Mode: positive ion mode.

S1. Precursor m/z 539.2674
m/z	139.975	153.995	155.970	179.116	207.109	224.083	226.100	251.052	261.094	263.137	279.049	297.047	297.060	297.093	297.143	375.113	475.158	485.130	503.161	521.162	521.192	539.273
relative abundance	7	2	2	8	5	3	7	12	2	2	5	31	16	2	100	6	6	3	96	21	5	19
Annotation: No annotation. Eluted at 7.3 min.

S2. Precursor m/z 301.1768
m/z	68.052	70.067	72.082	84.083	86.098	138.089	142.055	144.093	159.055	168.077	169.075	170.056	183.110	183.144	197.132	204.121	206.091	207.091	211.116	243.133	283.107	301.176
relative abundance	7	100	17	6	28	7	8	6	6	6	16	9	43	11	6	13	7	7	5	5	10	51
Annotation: No annotation. Eluted at 7.3 min.

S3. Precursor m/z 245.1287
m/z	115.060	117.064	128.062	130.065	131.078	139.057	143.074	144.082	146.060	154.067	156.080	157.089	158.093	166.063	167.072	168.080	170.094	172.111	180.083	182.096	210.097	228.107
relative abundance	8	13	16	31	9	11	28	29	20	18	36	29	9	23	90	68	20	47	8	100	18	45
assignment	-	-	C10H8+•	C9H8N+ loss of C5H9NO2	-	-	C10H9N+•	C10H10N+ loss of C4H7NO2	C9H8NO+ loss of C5H9NO	-	C11H10N+ loss of C3H7NO2	C11H11N+•	-	-	C12H9N+•	C12H10N+ loss of C2H7NO2	-	C12H14N+ loss of C2H3NO2	-	C13H12N+ loss of CH5NO2	-	-
Annotation: Formula C14H16N2O2, ion [M+H]+. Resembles 1-Ethyl-2,3,4,9-tetrahydro-1H-beta-carboline-3-carboxylic acid (CCC1NC(C(=O)O)Cc2c1[nH]c1ccccc21) but not peak for peak; possibly an isomer. Compound class: Alkaloids and derivatives / Harmala alkaloids. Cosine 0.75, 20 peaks. Eluted at 7.3 min.

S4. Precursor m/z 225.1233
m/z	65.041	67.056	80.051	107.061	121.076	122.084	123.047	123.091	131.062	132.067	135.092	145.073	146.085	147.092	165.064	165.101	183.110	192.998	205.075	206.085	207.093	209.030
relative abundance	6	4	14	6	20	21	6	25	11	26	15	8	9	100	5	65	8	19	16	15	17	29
assignment	-	-	-	C6H7N2+ loss of C5H10O3	C7H9N2+ loss of C4H8O3	C7H10N2+•	-	C7H11N2+ loss of C4H6O3	C8H7N2+ loss of C3H10O3	-	C8H11N2+ loss of C3H6O3	-	-	C9H11N2+ loss of C2H6O3	-	C9H13N2O+ loss of C2H4O2	-	-	-	-	-	-
Annotation: Likely formula C11H16N2O3 ([M+H]+, ion C11H17N2O3+). Likely class: Diazines. Eluted at 7.5 min.

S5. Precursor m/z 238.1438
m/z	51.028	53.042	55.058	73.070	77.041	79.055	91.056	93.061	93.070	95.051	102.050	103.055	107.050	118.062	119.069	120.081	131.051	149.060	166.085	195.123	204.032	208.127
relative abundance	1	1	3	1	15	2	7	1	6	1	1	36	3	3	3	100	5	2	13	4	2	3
assignment	-	-	-	-	-	-	-	-	C7H9+ loss of C6H11NO3	-	-	C8H7+ loss of C5H13NO3	-	-	-	C8H10N+ loss of C5H10O3	-	-	-	-	-	-
Annotation: Likely formula C13H19NO3 ([M+H]+, ion C13H20NO3+). Likely class: Carboxylic acids and derivatives. Eluted at 7.6 min.

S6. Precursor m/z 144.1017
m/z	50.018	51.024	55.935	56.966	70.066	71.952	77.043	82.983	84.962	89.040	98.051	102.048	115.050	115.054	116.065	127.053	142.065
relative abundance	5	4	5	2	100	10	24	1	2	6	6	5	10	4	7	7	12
assignment	-	-	-	-	C4H8N+ loss of C3H6O2	-	-	-	-	-	-	-	-	-	-	-	-
Annotation: Ion formula C7H14NO2+; adduct and structure open. May be an in-source fragment. Eluted at 7.6 min.

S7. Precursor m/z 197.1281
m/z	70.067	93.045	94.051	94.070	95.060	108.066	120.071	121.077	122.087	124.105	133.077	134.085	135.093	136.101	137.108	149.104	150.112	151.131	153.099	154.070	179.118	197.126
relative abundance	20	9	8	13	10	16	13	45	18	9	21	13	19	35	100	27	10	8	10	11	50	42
assignment	-	C5H5N2+ loss of C5H12O2	-	-	C5H7N2+ loss of C5H10O2	-	-	C7H9N2+ loss of C3H8O2	-	-	C8H9N2+ loss of C2H8O2	C8H10N2+•	C8H11N2+ loss of C2H6O2	-	C8H13N2+ loss of C2H4O2	-	-	-	-	-	C10H15N2O+ loss of H2O	-
Annotation: Likely formula C10H16N2O2 ([M+H]+, ion C10H17N2O2+). Eluted at 7.6 min.
Candidates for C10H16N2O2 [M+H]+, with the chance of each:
Nc1ccc(N(CCO)CCO)cc1: 15%
other: 85%

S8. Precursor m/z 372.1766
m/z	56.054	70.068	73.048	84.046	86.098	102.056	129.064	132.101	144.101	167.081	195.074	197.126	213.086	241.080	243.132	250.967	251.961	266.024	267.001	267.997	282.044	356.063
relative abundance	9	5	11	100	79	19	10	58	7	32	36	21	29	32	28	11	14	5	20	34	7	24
assignment	-	-	-	C4H6NO+	-	C4H8NO2+	-	C6H14NO2+	C7H14NO2+	C8H11N2O2+	-	-	C9H13N2O4+ loss of C7H13NO3	C10H13N2O5+ loss of C6H13NO2	C11H19N2O4+ loss of C5H7NO3	-	-	-	-	-	-	-
Annotation: Ion formula C16H26N3O7+; adduct and structure open. Likely class: Carboxylic acids and derivatives. Eluted at 7.6 min.
Candidates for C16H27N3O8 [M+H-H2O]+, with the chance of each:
Glu-Glu-Leu, CC(C)CC(NC(=O)C(CCC(=O)O)NC(=O)C(N)CCC(=O)O)C(=O)O: 10%
Glu-Glu-Ile, CCC(C)C(NC(=O)C(CCC(=O)O)NC(=O)C(N)CCC(=O)O)C(=O)O: 4%
other: 86%

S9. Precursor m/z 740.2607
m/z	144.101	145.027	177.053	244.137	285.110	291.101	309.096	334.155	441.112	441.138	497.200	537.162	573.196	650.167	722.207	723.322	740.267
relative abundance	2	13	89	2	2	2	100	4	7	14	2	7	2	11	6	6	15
assignment	-	-	-	-	-	-	C15H17O7+	-	-	C20H25O11+	-	-	-	C26H34O19+•	-	-	C30H46NO20+ (precursor)
Annotation: Likely formula C30H42O20 ([M+NH4]+, ion C30H46NO20+). Eluted at 7.6 min.
Candidates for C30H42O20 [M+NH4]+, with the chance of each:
COc1cc(C=CC(=O)OCC2OC(OC3C(OC4OCC(O)C(O)C4O)COC(OC(CO)C(O)C(O)C=O)C3O)C(O)C2O)ccc1O: 14%
COc1cc(C=CC(=O)OCC2OC(OC3C(O)COC(OC4COC(O)C(O)C4O)C3O)C(OC3OCC(O)C(O)C3O)C2O)ccc1O: 13%
COc1cc(C=CC(=O)OCC2OC(OC3C(O)COC(OC4COC(OC5COC(O)C(O)C5O)C(O)C4O)C3O)C(O)C2O)ccc1O: 7%
COc1cc(C=CC(=O)OCC2OC(OC3C(OC4OCC(OC5OCC(O)C(O)C5O)C(O)C4O)COC(O)C3O)C(O)C2O)ccc1O: 3%
other: 63%

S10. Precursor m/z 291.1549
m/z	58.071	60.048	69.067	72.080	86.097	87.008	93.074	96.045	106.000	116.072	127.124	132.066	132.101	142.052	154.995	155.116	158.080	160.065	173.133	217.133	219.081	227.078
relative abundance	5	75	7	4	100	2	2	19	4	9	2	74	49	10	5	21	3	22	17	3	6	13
assignment	-	-	-	-	C5H12N+	-	-	C5H6NO+ loss of C7H17NO5	-	-	-	C5H10NO3+ loss of C7H13NO3	C6H14NO2+ loss of C6H9NO4	C9H6N2+•	-	-	-	-	-	-	-	C10H13NO5+•
Annotation: Likely formula C12H22N2O6 ([M+H]+, ion C12H23N2O6+). Likely class: Carboxylic acids and derivatives. Eluted at 7.6 min.

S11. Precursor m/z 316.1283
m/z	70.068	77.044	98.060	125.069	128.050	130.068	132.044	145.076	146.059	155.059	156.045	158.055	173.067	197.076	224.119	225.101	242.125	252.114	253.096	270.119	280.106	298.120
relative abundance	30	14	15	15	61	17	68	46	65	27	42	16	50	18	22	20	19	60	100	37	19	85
assignment	-	-	C5H8NO+	-	C9H6N+ loss of C7H12N2O4	-	C8H6NO+ loss of C8H12N2O3	C9H9N2+ loss of C7H9NO4	-	C7H9NO3+•	C10H6NO+ loss of C6H12N2O3	C5H8N3O3+ loss of C11H10O	-	-	C14H14N3+ loss of C2H4O4	C14H13N2O+ loss of C2H5NO3	-	C15H14N3O+ loss of CH2O2 + H2O	C15H13N2O2+ loss of CH5NO2	-	-	C16H16N3O3+ loss of H2O
Annotation: Likely formula C16H17N3O4 ([M+H]+, ion C16H18N3O4+). Eluted at 7.6 min.
Candidates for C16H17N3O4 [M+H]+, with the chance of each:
Asperochramide D, O=C1NC(CC2(O)C(=O)Nc3ccccc32)C(=O)N2CCCC12: 17%
O=C1C2CC3(O)c4cccc(O)c4NC3N2C(=O)C2CCCN12 (in silico): 3%
other: 80%

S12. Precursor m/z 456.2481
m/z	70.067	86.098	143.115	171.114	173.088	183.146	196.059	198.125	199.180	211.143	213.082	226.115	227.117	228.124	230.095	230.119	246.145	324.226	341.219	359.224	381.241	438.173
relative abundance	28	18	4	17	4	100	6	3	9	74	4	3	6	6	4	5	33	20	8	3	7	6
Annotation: No annotation. Eluted at 7.7 min.

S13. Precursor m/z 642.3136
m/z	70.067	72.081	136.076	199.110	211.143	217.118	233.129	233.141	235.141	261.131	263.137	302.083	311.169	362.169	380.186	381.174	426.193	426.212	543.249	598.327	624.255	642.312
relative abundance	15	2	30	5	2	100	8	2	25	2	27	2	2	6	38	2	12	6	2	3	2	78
assignment	-	-	C8H10NO+	-	-	C9H17N2O4+	C13H17N2O2+	-	C8H19N4O4+	-	-	-	-	-	C23H26NO4+	-	C24H28NO6+	-	-	-	-	C32H44N5O9+ (precursor)
Annotation: Likely formula C32H43N5O9 ([M+H]+, ion C32H44N5O9+). Likely class: Polypeptides. Eluted at 7.7 min.
Candidates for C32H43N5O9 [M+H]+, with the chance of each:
CC(C)C(NC(=O)C(N)Cc1ccc(O)cc1)C(=O)NC(Cc1ccc(O)cc1)C(=O)N1CCCC1C(=O)NC(C(=O)O)C(C)O (in silico): 11%
other: 89%

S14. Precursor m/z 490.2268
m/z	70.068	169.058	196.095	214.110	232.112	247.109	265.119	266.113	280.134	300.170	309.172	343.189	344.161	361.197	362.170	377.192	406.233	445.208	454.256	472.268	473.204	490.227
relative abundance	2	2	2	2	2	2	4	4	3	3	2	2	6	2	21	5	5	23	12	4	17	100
assignment	-	-	-	-	C17H14N+	-	-	-	C18H18NO2+	-	-	-	-	-	-	-	-	C20H30N4NaO6+ loss of CH3NO	-	-	C21H30N4NaO7+ loss of NH3	C21H33N5NaO7+ (precursor)
Annotation: Likely formula C21H33N5O7 ([M+Na]+, ion C21H33N5NaO7+). Likely class: Polypeptides. This ion alone may not settle the call. Eluted at 7.8 min.

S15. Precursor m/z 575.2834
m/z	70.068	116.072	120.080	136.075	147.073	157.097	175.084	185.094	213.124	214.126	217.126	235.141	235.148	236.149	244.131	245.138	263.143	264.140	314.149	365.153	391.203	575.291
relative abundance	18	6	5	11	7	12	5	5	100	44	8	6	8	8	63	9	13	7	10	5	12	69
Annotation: Unknown. Eluted at 7.8 min.

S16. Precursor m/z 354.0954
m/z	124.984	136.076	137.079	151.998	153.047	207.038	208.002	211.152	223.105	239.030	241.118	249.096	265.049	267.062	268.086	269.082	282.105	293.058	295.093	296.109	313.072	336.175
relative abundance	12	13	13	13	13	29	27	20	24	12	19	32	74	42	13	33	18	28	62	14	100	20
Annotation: No annotation. Eluted at 7.8 min.

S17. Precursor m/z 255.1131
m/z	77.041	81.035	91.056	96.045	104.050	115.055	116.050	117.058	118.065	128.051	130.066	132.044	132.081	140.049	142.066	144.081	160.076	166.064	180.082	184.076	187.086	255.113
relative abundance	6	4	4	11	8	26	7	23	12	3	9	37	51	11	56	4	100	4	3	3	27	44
assignment	-	-	-	C5H6NO+ loss of C10H9NO	C7H6N+ loss of C8H9NO2	C9H7+ loss of C6H8N2O2	C8H6N+ loss of C7H9NO2	C8H7N+•	C8H8N+ loss of C7H7NO2	-	C9H8N+ loss of C6H7NO2	C8H6NO+ loss of C7H9NO	C9H10N+ loss of C6H5NO2	C10H6N+ loss of C5H9NO2	C10H8N+ loss of C5H7NO2	C10H10N+ loss of C5H5NO2	C10H10NO+ loss of C5H5NO	-	-	-	C11H11N2O+ loss of C4H4O	C15H15N2O2+ (precursor)
Annotation: Likely formula C15H14N2O2 ([M+H]+, ion C15H15N2O2+). Eluted at 7.9 min.
Candidates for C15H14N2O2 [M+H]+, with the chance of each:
O=C1Nc2ccccc2C12CCNC2c1ccco1 (in silico): 17%
other: 83%

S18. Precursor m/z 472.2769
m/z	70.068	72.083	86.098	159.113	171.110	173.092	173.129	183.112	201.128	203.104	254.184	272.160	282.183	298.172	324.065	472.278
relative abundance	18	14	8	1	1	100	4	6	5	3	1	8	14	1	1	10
assignment	-	-	-	-	-	C7H13N2O3+	-	C9H15N2O2+	C14H17O+	-	-	C12H22N3O4+	-	-	-	C21H38N5O7+ (precursor)
Annotation: Likely formula C21H37N5O7 ([M+H]+, ion C21H38N5O7+). Likely class: Polypeptides. Eluted at 7.9 min.
Candidates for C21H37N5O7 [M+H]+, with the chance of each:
CC(C)C(NC(=O)C(N)C(C)O)C(=O)NC(C(=O)N1CCCC1C(=O)NCC(=O)O)C(C)C: 6%
CC(C)C(N)C(=O)NC(C(=O)NC(C(=O)N1CCCC1C(=O)NCC(=O)O)C(C)C)C(C)O (in silico): 5%
CCC(C)C(N)C(=O)NC(CO)C(=O)NC(C(=O)N1CCCC1C(=O)NCC(=O)O)C(C)C (in silico): 4%
other: 85%

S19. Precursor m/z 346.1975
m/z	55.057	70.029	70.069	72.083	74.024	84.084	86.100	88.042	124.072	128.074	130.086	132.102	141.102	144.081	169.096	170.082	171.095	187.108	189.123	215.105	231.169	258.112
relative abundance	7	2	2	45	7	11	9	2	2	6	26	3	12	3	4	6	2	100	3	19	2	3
assignment	-	-	-	-	C2H4NO2+	-	-	-	-	-	C6H12NO2+	-	C7H13N2O+	-	C8H13N2O2+ loss of C7H15NO4	C8H12NO3+ loss of C7H16N2O3	-	C8H15N2O3+ loss of C7H13NO3	-	C12H13N3O+•	-	-
Annotation: Likely formula C15H27N3O6 ([M+H]+, ion C15H28N3O6+). Eluted at 7.9 min.

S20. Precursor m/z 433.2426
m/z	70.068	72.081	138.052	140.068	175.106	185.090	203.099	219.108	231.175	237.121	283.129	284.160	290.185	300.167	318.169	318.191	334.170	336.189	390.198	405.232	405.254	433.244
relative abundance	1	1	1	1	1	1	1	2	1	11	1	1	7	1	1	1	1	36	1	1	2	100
assignment	-	-	-	-	-	-	-	-	-	C10H18N2NaO3+ loss of C10H16N2O2	-	-	-	-	-	-	-	-	-	-	-	C20H34N4NaO5+ (precursor)
Annotation: Likely formula C20H34N4O5 ([M+Na]+, ion C20H34N4NaO5+). Likely class: Polypeptides. This ion alone may not settle the call. Eluted at 7.9 min.

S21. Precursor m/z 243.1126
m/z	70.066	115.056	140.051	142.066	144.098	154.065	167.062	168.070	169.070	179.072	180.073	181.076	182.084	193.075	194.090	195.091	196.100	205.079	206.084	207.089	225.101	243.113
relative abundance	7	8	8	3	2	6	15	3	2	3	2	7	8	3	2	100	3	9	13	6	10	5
assignment	C4H8N+ loss of C10H7NO2	-	C10H6N+ loss of C4H9NO2	-	-	C11H8N+ loss of C3H7NO2	-	-	-	-	-	C12H9N2+ loss of C2H6O2	-	-	-	C13H11N2+ loss of CH4O2	-	-	C14H10N2+•	-	C14H13N2O+ loss of H2O	C14H15N2O2+ (precursor)
Annotation: Likely formula C14H14N2O2 ([M+H]+, ion C14H15N2O2+). Likely class: Harmala alkaloids. Eluted at 7.9 min.
Candidates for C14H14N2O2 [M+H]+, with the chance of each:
Fusarindole C, OCCC(O)c1nccc2c1[nH]c1ccccc12: 49%
Cordysinin E, OCC(O)Cc1nccc2c1[nH]c1ccccc12: 6%
other: 45%

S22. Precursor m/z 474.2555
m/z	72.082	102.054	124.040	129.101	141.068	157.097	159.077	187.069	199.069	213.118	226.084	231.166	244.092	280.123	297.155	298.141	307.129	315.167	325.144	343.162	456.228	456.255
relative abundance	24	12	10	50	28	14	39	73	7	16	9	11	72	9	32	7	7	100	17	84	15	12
assignment	-	-	C6H6NO2+	C6H13N2O+	-	C7H13N2O2+	C6H11N2O3+	C5H9N5O3+•	-	C5H17N4O5+	-	-	C9H14N3O5+	C8H18N5O6+ loss of C12H18O2	-	C13H20N3O5+ loss of C7H16N2O3	-	C13H23N4O5+ loss of C7H13NO3	C18H19N3O3+•	C14H23N4O6+ loss of C6H13NO2	-	-
Annotation: Likely formula C20H35N5O8 ([M+H]+, ion C20H36N5O8+). Eluted at 7.9 min.

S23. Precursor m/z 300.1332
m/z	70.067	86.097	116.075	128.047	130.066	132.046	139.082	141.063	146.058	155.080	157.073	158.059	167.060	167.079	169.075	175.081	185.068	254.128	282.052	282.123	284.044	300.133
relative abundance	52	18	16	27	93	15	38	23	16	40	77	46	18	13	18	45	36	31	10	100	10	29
assignment	-	C5H12N+	-	-	C9H8N+ loss of C7H10N2O3	-	-	-	-	-	-	C10H8NO+ loss of C6H10N2O2	C11H7N2+ loss of C5H11NO3	-	C11H9N2+ loss of C5H9NO3	-	-	C15H16N3O+ loss of CH2O2	-	C16H16N3O2+ loss of H2O	-	C16H18N3O3+ (precursor)
Annotation: Likely formula C16H17N3O3 ([M+H]+, ion C16H18N3O3+). Eluted at 8.0 min.
Candidates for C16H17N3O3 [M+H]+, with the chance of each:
O=C1C2CC3(O)c4ccccc4NC3N2C(=O)C2CCCN12: 52%
other: 48%

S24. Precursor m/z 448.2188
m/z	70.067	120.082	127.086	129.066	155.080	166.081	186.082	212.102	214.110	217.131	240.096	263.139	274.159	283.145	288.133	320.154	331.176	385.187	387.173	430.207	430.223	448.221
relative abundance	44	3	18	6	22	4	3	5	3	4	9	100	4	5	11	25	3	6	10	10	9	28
assignment	-	-	-	C5H9N2O2+	-	-	-	C9H14N3O3+	-	-	C5H14N5O6+	C14H19N2O3+ loss of C7H11N3O3	-	C17H19N2O2+ loss of C4H11N3O4	C15H18N3O3+ loss of C6H12N2O3	C11H22N5O6+ loss of C10H8	-	C20H25N4O4+ loss of CH5NO2	-	C21H28N5O5+ loss of H2O	-	C21H30N5O6+ (precursor)
Annotation: Likely formula C21H29N5O6 ([M+H]+, ion C21H30N5O6+). Likely class: Polypeptides. Eluted at 8.0 min.
Candidates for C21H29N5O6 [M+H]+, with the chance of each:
CC(N)C(=O)NCC(=O)NCC(=O)N1CCCC1C(=O)NC(Cc1ccccc1)C(=O)O (in silico): 16%
other: 84%

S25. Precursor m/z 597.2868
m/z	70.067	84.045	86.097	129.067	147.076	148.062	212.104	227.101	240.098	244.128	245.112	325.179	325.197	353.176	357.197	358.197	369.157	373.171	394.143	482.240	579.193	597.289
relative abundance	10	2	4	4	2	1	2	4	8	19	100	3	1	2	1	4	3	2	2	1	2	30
assignment	-	-	C5H12N+	-	-	-	-	-	C10H14N3O4+	C10H18N3O4+	C10H17N2O5+	-	-	-	-	C16H28N3O6+	-	-	-	-	-	C26H41N6O10+ (precursor)
Annotation: Likely formula C26H40N6O10 ([M+H]+, ion C26H41N6O10+). Eluted at 8.0 min.
Candidates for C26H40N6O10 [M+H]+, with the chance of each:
CCC(C)C(NC(=O)C(CCC(N)=O)NC(=O)C1CCC(=O)N1)C(=O)N1CCCC1C(=O)NC(CCC(=O)O)C(=O)O (in silico): 15%
other: 85%

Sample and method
Source given for the study: vinegar
MS platform: Agilent 5977B,  TripleTOF5600
Sample: material: commercial vinegar
Dataset: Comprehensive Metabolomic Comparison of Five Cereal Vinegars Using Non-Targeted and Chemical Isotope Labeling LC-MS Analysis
Keywords: GC-MS, LC-MS
